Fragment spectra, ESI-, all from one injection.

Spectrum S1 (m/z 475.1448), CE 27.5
59.0137 | 77 (C2H3O2-); 81.0346 | 51 (C5H5O-); 123.0452 | 342 (C7H7O2-); 125.0245 | 55 (C6H5O3-); 167.0349 | 999 (C8H7O4-)
191.0349 | 190 (C10H7O4-); 209.0453 | 71 (C10H9O5-); 475.1457 | 398 (C20H27O13- precursor)
What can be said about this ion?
Ion C20H27O13-, likely [M-H]- of C20H28O13; structure open. Likely class: Organooxygen compounds.
Structure candidates for C20H28O13 [M-H]-, most likely first: 0.30 CC(=O)c1c(O)cc(OC2OC(CO)C(O)C(O)C2OC2OC(C)C(O)C(O)C2O)cc1O; 0.70 none of these

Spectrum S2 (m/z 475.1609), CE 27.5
197.0608 | 42 (C13H9O2-); 240.0428 | 101 (C14H8O4-•); 255.0661 | 298 (C15H11O4-); 256.0734 | 65; 271.0975 | 999 (C16H15O4-)
272.1009 | 45
Best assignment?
Ion C24H27O10-, likely [M-H]- of C24H28O10; structure open.

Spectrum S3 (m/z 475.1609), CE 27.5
59.0138 | 45 (C2H3O2-); 240.0425 | 83; 255.0661 | 265 (C15H11O4-); 256.0734 | 66; 271.0974 | 999 (C16H15O4-)
272.1006 | 44
Best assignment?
Ion C24H27O10-, likely [M-H]- of C24H28O10; structure open.

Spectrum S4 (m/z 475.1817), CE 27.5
59.0138 | 361 (C2H3O2-); 146.0374 | 297 (C9H6O2-•); 161.0605 | 106 (C10H9O2-); 164.0478 | 220 (C9H8O3-•); 179.0713 | 999 (C10H11O3-)
What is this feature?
Ion formula C21H31O12-; adduct and structure open.

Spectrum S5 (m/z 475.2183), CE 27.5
59.0138 | 252 (C2H3O2-); 71.0138 | 46 (C3H3O2-); 87.0088 | 999 (C3H3O3-); 88.9881 | 135; 89.0245 | 99 (C3H5O3-)
101.0244 | 40 (C4H5O3-); 197.0455 | 62
What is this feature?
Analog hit: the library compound | CC(=O)C=CC1(O)C(C)CC(OC2OC(CO)C(O)C(O)C2O)CC1(C)C | [M+HCOO]- | delta +42.0106 | +C2H2O. So [M+HCOO]- of C21H34O9. Likely change: an acetyl group added. Treat the relationship as a lead only. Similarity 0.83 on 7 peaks.

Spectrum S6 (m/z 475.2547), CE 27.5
59.0138 | 999 (C2H3O2-); 61.9883 | 54; 71.0138 | 168 (C3H3O2-); 85.0294 | 67 (C4H5O2-); 89.0244 | 65 (C3H5O3-)
101.0244 | 133 (C4H5O3-); 113.0244 | 87 (C5H5O3-); 161.0456 | 181 (C6H9O5-); 235.1698 | 54 (C15H23O2-); 415.2336 | 390 (C21H35O8- loss of C2H4O2)
Which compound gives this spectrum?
Ion formula C23H39O10-; adduct and structure open.

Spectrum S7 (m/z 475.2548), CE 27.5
59.0138 | 999 (C2H3O2-); 61.9882 | 50; 71.0138 | 131 (C3H3O2-); 73.0295 | 57 (C3H5O2-); 85.0295 | 58 (C4H5O2-)
89.0245 | 44 (C3H5O3-); 101.0244 | 116 (C4H5O3-); 113.0245 | 87 (C5H5O3-); 161.0455 | 140 (C6H9O5-); 415.2335 | 288 (C21H35O8- loss of C2H4O2)
What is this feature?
Level 3: related to the [M+CH3COO]- ion of a known compound, CC(O)C=CC1C(C)C(OC2OC(CO)C(O)C(O)C2O)C(O)CC1(C)C, with +C2H2 (+26.0157 Da). That gives C21H36O8 ([M+CH3COO]-). Most simply C2H2 more (two carbons and a double bond), position undetermined. The scaffold is a hypothesis.

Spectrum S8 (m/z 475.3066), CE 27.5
57.0344 | 27 (C3H5O-); 107.0505 | 25 (C7H7O-); 109.0659 | 503 (C7H9O-); 343.2635 | 34 (C23H35O2-); 359.2957 | 169 (C24H39O2-)
371.2957 | 109 (C25H39O2-); 413.3057 | 88 (C27H41O3- loss of CH2O3); 431.3165 | 410 (C27H43O4- loss of CO2); 432.3199 | 33; 475.3066 | 999 (C28H43O6- precursor)
What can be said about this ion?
Ion C28H43O6-, likely [M-H]- of C28H44O6; structure open.

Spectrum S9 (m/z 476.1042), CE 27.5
59.0138 | 92 (C2H3O2-); 61.9883 | 999; 93.0346 | 99 (C6H5O-); 137.0244 | 306 (C7H5O3-); 299.0770 | 52 (C13H15O8-)
What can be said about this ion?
Precursor ion composition C18H22NO14-; no structure assigned.

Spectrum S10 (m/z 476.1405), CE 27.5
59.0137 | 52 (C2H3O2-); 61.9883 | 999
Identity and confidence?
Tentative composition C19H26NO13-.

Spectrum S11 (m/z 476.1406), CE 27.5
59.0138 | 208 (C2H3O2-); 61.9883 | 999; 71.0138 | 64 (C3H3O2-); 89.0244 | 51 (C3H5O3-); 101.0244 | 43 (C4H5O3-)
113.0245 | 53 (C5H5O3-); 137.0245 | 69 (C7H5O3-); 299.1147 | 87 (C14H19O7-)
Annotation?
Tentative composition C19H26NO13-.

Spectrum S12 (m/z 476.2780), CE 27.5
78.9590 | 124 (O3P-); 279.2329 | 999 (C18H31O2-); 280.2368 | 54; 476.2779 | 139 (C23H43NO7P- precursor)
What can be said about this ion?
Level 3: LPE 18:2 | C23H44NO7P | [M-H]-. The chain is known only by its carbons and double bonds.

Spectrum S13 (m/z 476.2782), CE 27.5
78.9590 | 639 (O3P-); 140.0117 | 62 (C2H7NO4P-); 152.9958 | 83 (C3H6O5P-); 171.0063 | 92 (C3H8O6P-); 196.0379 | 113 (C5H11NO5P-)
279.2329 | 999 (C18H31O2-); 280.2358 | 44; 476.2778 | 565 (C23H43NO7P- precursor)
What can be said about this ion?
[M-H]- of LPE 18:2, C23H44NO7P (rule-based lipid annotation).

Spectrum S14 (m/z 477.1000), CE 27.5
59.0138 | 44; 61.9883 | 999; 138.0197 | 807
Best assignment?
Unassigned.

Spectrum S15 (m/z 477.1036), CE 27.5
242.0220 | 75; 243.0297 | 382 (C13H7O5-); 257.0453 | 90 (C14H9O5-); 270.0167 | 97; 271.0247 | 385
285.0403 | 200 (C15H9O6-); 299.0197 | 76; 314.0431 | 394 (C16H10O7-•); 315.0504 | 87 (C16H11O7-); 477.1036 | 999 (C22H21O12- precursor)
Which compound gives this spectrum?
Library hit: Isorhamnetin-3-O-glucoside; C22H22O12; [M-H]-; c1(-c2ccc(O)c(OC)c2)oc2cc(O)cc(O)c2c(=O)c1OC1OC(CO)C(O)C(O)C1O. Isomers are not excluded. Belongs to Phenylpropanoids and polyketides / Flavonoids.

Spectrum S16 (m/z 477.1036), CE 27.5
242.0220 | 71; 243.0296 | 368 (C13H7O5-); 257.0456 | 104 (C14H9O5-); 270.0167 | 96; 271.0247 | 369
285.0402 | 212 (C15H9O6-); 299.0198 | 88; 314.0430 | 483 (C16H10O7-•); 315.0502 | 90 (C16H11O7-); 477.1034 | 999 (C22H21O12- precursor)
Identity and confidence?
Neutral formula C22H22O12 ([M-H]-); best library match Isorhamnetin-3-O-glucoside, SMILES COc1cc(-c2oc3cc(O)cc(O)c3c(=O)c2OC2OC(CO)C(O)C(O)C2O)ccc1O. Regioisomers cannot be ruled out by MS2. Class: Phenylpropanoids and polyketides / Flavonoids.

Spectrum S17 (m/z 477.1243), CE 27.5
99.0452 | 221 (C5H7O2-); 115.0402 | 173 (C5H7O3-); 143.0349 | 895 (C6H7O4-); 161.0455 | 999 (C6H9O5-); 181.0358 | 135 (C5H9O7-)
183.0273 | 102; 225.0253 | 131 (C6H9O9-); 243.0355 | 111 (C6H11O10-); 339.0571 | 108 (C11H15O12-); 357.0671 | 164 (C11H17O13-)
Identity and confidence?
Tentative composition C19H25O14-.

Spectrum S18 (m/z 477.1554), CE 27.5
93.0346 | 679 (C6H5O-); 137.0245 | 999 (C7H5O3-); 263.0706 | 42 (C17H11O3-); 281.0823 | 85 (C17H13O4-); 309.0771 | 307 (C18H13O5-)
324.1004 | 167 (C19H16O5-•); 339.1236 | 339 (C20H19O5-)
Best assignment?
Tentative composition C27H25O8-.

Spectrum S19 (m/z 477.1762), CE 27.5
93.0346 | 64 (C6H5O-); 121.0296 | 774 (C7H5O2-); 122.0380 | 52; 258.0897 | 40; 272.1053 | 198 (C16H16O4-•)
273.1130 | 999 (C16H17O4-)
Annotation?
Ion C24H29O10-, likely [M-H]- of C24H30O10; structure open. Likely class: Stilbenes.

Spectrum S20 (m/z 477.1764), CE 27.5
122.0374 | 235 (C7H6O2-•); 136.0168 | 42; 273.1130 | 999 (C16H17O4-)
Identity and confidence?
Ion C24H29O10-, likely [M-H]- of C24H30O10; structure open. Likely class: Stilbenes.

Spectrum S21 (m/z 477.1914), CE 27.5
267.1024 | 131 (C17H15O3-); 268.1100 | 137 (C17H16O3-•); 311.1288 | 148 (C19H19O4-); 417.1329 | 99; 429.1331 | 305 (C26H21O6- loss of C2H8O)
432.1576 | 111 (C26H24O6-•); 444.1576 | 261 (C27H24O6-•); 447.1831 | 241 (C27H27O6- loss of CH2O); 459.1812 | 999 (C28H27O6- loss of H2O); 477.1916 | 230 (C28H29O7- precursor)
What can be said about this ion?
Ion C28H29O7-, likely [M-H]- of C28H30O7; structure open.

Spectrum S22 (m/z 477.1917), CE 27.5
267.1027 | 999 (C17H15O3-); 268.1101 | 824 (C17H16O3-•); 311.1290 | 933 (C19H19O4-); 429.1333 | 344 (C26H21O6- loss of C2H8O); 432.1569 | 213 (C26H24O6-•)
444.1572 | 288 (C27H24O6-•); 447.1813 | 286 (C27H27O6- loss of CH2O); 459.1816 | 456 (C28H27O6- loss of H2O); 462.1686 | 342 (C27H26O7-•); 477.1921 | 600 (C28H29O7- precursor)
Best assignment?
Ion formula C28H29O7-; adduct and structure open.

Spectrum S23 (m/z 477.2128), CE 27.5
59.0138 | 999 (C2H3O2-); 71.0138 | 303 (C3H3O2-); 73.0295 | 863 (C3H5O2-); 83.0138 | 206 (C4H3O2-); 89.0245 | 145 (C3H5O3-)
101.0244 | 596 (C4H5O3-); 113.0244 | 128 (C5H5O3-); 150.0686 | 127 (C9H10O2-•); 161.0454 | 129 (C6H9O5-); 240.1153 | 133 (C16H16O2-•)
Which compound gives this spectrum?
Ion C25H33O9-, likely [M-H]- of C25H34O9; structure open.

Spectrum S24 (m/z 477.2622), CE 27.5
61.9883 | 477; 78.9590 | 999 (O3P-); 96.9697 | 77 (H2O4P-); 152.9956 | 167 (C3H6O5P-); 171.0062 | 215 (C3H8O6P-)
279.2328 | 107 (C18H31O2-)
Best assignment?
Ion formula C23H42O8P-; adduct and structure open.

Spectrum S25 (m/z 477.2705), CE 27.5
59.0138 | 999 (C2H3O2-); 71.0138 | 145 (C3H3O2-); 85.0295 | 51 (C4H5O2-); 89.0245 | 97 (C3H5O3-); 101.0245 | 112 (C4H5O3-)
113.0245 | 64 (C5H5O3-); 119.0349 | 52 (C4H7O4-); 161.0457 | 91 (C6H9O5-); 417.2495 | 325 (C21H37O8- loss of C2H4O2)
Annotation?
Ion formula C23H41O10-; adduct and structure open. Likely class: Prenol lipids.

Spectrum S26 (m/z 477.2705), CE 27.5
59.0138 | 999 (C2H3O2-); 71.0138 | 232 (C3H3O2-); 73.0294 | 87 (C3H5O2-); 85.0295 | 94 (C4H5O2-); 89.0245 | 100 (C3H5O3-)
101.0244 | 181 (C4H5O3-); 113.0246 | 100 (C5H5O3-); 139.0402 | 54; 161.0456 | 185 (C6H9O5-); 417.2493 | 472 (C21H37O8- loss of C2H4O2)
Annotation?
Level 3: related to the [M+CH3COO]- ion of a known compound, CC(O)C=CC1C(C)C(OC2OC(CO)C(O)C(O)C2O)C(O)CC1(C)C, with +C2H4 (+28.0313 Da). Ion C23H41O10-, neutral C21H38O8. The link is tentative.

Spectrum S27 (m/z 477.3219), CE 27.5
121.0296 | 74 (C7H5O2-); 122.0374 | 195 (C7H6O2-•); 123.0453 | 178 (C7H7O2-); 125.0245 | 77 (C6H5O3-); 137.0245 | 45 (C7H5O3-)
166.0271 | 57 (C8H6O4-•); 167.0349 | 80 (C8H7O4-); 407.2801 | 508 (C24H39O5- loss of C4H6O); 459.3113 | 46 (C28H43O5- loss of H2O); 477.3218 | 999 (C28H45O6- precursor)
Best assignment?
Ion C28H45O6-, likely [M-H]- of C28H46O6; structure open.

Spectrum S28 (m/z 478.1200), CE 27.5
59.0137 | 107 (C2H3O2-); 61.9883 | 999; 89.0244 | 46 (C3H5O3-); 139.0400 | 417 (C7H7O3-); 301.0928 | 194 (C13H17O8-)
Which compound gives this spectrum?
Formula only (level 4): ion C18H24NO14-; adduct uncertain.

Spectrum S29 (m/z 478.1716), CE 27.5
59.0137 | 66 (C2H3O2-); 61.9882 | 144; 93.0345 | 45 (C6H5O-); 121.0295 | 772 (C7H5O2-); 161.0456 | 44 (C6H9O5-)
202.0270 | 117 (C11H6O4-•); 272.1053 | 377 (C16H16O4-•); 273.1130 | 999 (C16H17O4-); 365.0862 | 48; 435.1665 | 99 (C22H27O9- loss of HNCO)
What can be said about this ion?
Precursor ion composition C23H28NO10-; no structure assigned.

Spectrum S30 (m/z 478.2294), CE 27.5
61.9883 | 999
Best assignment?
Level 4: C21H36NO11-.

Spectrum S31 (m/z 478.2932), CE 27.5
78.9590 | 999 (O3P-); 96.9696 | 86 (H2O4P-); 152.9959 | 190 (C3H6O5P-); 171.0063 | 187 (C3H8O6P-); 478.2934 | 605 (C23H45NO7P- precursor)
What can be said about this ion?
Ion C23H45NO7P-, likely [M-H]- of C23H46NO7P; structure open. Likely class: Glycerophospholipids.
Structure candidates for C23H46NO7P [M-H]-, most likely first: 0.49 GP-NAE 18:1, CCCCCCCCC=CCCCCCCCC(=O)NCCOP(=O)(O)OCC(O)CO; 0.08 CCCCCCCCC=CCCCCCCCC(=O)C(CN)OP(=O)(O)OCC(O)CO; 0.43 none of these

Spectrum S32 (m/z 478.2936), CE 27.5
78.9590 | 253 (O3P-); 140.0119 | 57 (C2H7NO4P-); 196.0378 | 95 (C5H11NO5P-); 281.2484 | 999 (C18H33O2-); 282.2514 | 48
478.2934 | 379 (C23H45NO7P- precursor)
What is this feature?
Fragments are those of a lysophosphatidylethanolamine. Mass fits LPE 18:1, C23H46NO7P, as [M-H]-.

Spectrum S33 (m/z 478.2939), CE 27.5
78.9590 | 89 (O3P-); 281.2485 | 999 (C18H33O2-); 282.2519 | 49; 478.2939 | 144 (C23H45NO7P- precursor)
Identity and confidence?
[M-H]- of LPE 18:1, C23H46NO7P (rule-based lipid annotation).

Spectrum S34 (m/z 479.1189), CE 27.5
57.0345 | 132 (C3H5O-); 125.0244 | 943 (C6H5O3-); 151.0037 | 220; 152.0115 | 223 (C7H4O4-•); 178.9984 | 182
284.0324 | 252; 289.0717 | 740 (C15H13O6-); 299.0559 | 464 (C16H11O6-); 317.0664 | 426 (C16H13O7-); 479.1194 | 999 (C22H23O12- precursor)
Best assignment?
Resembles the [M-H]- spectrum of Hovetrichoside C (O=C1c2c(OC3OC(CO)C(O)C(O)C3O)cc(O)cc2OC1(O)Cc1ccc(O)cc1, m/z 449.1089); the precursor differs by +CH2O. Likely C22H24O12, observed as [M-H]-. The scaffold is a hypothesis.

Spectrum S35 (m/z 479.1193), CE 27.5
113.0245 | 120 (C5H5O3-); 158.0371 | 282 (C10H6O2-•); 159.0451 | 490 (C10H7O2-); 201.0557 | 101 (C12H9O3-); 202.0270 | 999 (C11H6O4-•)
203.0331 | 64; 213.0555 | 52 (C13H9O3-); 321.0977 | 343 (C16H17O7-); 365.0873 | 524 (C17H17O9-); 479.1194 | 390 (C22H23O12- precursor)
What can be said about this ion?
Ion C22H23O12-, likely [M-H]- of C22H24O12; structure open.

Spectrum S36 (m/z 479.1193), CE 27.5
61.9883 | 115; 108.0217 | 362 (C6H4O2-•); 109.0296 | 103 (C6H5O2-); 123.0452 | 240 (C7H7O2-); 152.0115 | 644 (C7H4O4-•)
153.0194 | 215 (C7H5O4-); 167.0349 | 999 (C8H7O4-); 297.0614 | 409 (C13H13O8-); 311.0771 | 346 (C14H15O8-); 479.1197 | 452 (C22H23O12- precursor)
Annotation?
Ion formula C22H23O12-; adduct and structure open. Likely class: Tannins.

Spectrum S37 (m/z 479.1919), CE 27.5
59.0138 | 620 (C2H3O2-); 106.0424 | 127 (C7H6O-•); 257.1182 | 999 (C16H17O3-)
Best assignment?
Ion C24H31O10-, likely [M+CH3COO]- of C22H28O8; structure open. Likely class: Stilbenes.

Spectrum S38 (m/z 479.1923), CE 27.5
59.0138 | 999 (C2H3O2-); 71.0138 | 332 (C3H3O2-); 73.0295 | 915 (C3H5O2-); 83.0139 | 239 (C4H3O2-); 101.0244 | 590 (C4H5O3-)
151.0401 | 314 (C8H7O3-); 152.0480 | 410 (C8H8O3-•); 239.1078 | 506 (C16H15O2-); 257.1183 | 581 (C16H17O3-); 275.1289 | 337 (C16H19O4-)
What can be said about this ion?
Ion formula C24H31O10-; adduct and structure open.

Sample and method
Organism listed for the study: Stemona japonica
MS platform: Q Exactive
Data set: Reference metabolome of Stemona japonica, several tissues, redundant spectra removed
